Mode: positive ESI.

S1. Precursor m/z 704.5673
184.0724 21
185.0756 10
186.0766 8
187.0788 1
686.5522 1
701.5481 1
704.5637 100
Unassigned. Retention time: 5.4 min.

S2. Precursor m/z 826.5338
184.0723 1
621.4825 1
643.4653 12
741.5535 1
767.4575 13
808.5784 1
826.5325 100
Likely formula C46H78NO8P ([M+Na]+, ion C46H78NNaO8P+). Likely class: Glycerophospholipids. Retention time: 5.8 min.

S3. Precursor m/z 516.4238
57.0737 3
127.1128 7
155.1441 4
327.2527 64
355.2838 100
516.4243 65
Likely formula C29H54O6 ([M+NH4]+, ion C29H58NO6+). Likely class: Glycerolipids. Retention time: 5.9 min.

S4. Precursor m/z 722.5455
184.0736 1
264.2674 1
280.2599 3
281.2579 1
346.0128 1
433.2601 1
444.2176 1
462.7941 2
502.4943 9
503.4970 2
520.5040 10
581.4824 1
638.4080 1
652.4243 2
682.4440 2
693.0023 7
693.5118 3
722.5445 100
Composition C40H78NNaO6P+; not identified further. This ion alone may not settle the call. Retention time: 6.0 min.

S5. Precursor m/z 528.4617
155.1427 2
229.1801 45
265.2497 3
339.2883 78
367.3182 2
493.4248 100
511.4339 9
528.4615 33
Head-group and chain ions give diacylglycerol: DG 10:0_18:1, C31H58O5, [M+NH4]+. Retention time: 6.2 min.

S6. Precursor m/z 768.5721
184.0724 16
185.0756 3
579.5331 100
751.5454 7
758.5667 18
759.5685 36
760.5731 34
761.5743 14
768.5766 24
PG 34:0, C40H79O10P, [M+NH4]+; phosphatidylglycerol (or its isomer BMP) by its class-specific fragments. Only the total of carbons and double bonds is known. Retention time: 6.4 min.

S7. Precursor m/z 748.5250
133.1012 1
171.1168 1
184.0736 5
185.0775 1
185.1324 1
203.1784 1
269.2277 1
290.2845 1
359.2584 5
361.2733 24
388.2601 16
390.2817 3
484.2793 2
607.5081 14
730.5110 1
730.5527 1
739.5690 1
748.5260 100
Composition C43H75NO7P+; not identified further. Likely class: Glycerophospholipids. Retention time: 6.4 min.

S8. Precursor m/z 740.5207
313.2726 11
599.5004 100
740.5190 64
Composition C41H75NO8P+; not identified further. Likely class: Glycerophospholipids. Retention time: 6.4 min.

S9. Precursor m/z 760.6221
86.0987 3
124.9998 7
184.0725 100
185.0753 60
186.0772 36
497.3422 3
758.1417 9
Level 3: PC O-35:1 | C43H86NO7P | [M+H]+. Sum composition; the individual chains are not resolved. Retention time: 6.4 min.

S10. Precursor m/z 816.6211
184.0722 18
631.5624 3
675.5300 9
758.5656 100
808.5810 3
No annotation. Retention time: 6.5 min.

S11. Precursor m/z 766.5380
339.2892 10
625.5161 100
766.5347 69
[M+H]+ of PE 38:5, C43H76NO8P (rule-based lipid annotation). Sum composition; the individual chains are not resolved. Retention time: 6.5 min.

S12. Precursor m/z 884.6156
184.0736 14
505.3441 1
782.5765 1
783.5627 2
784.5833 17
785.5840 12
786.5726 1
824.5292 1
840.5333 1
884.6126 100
PC 44:9, C52H86NO8P, [M+H]+; phosphatidylcholine by its class-specific fragments. Retention time: 6.6 min.

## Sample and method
Source: Homo sapiens
Material: postmortem serum
Method: positive mode
Clinical group: Sudden Infant Death Syndrome
Title: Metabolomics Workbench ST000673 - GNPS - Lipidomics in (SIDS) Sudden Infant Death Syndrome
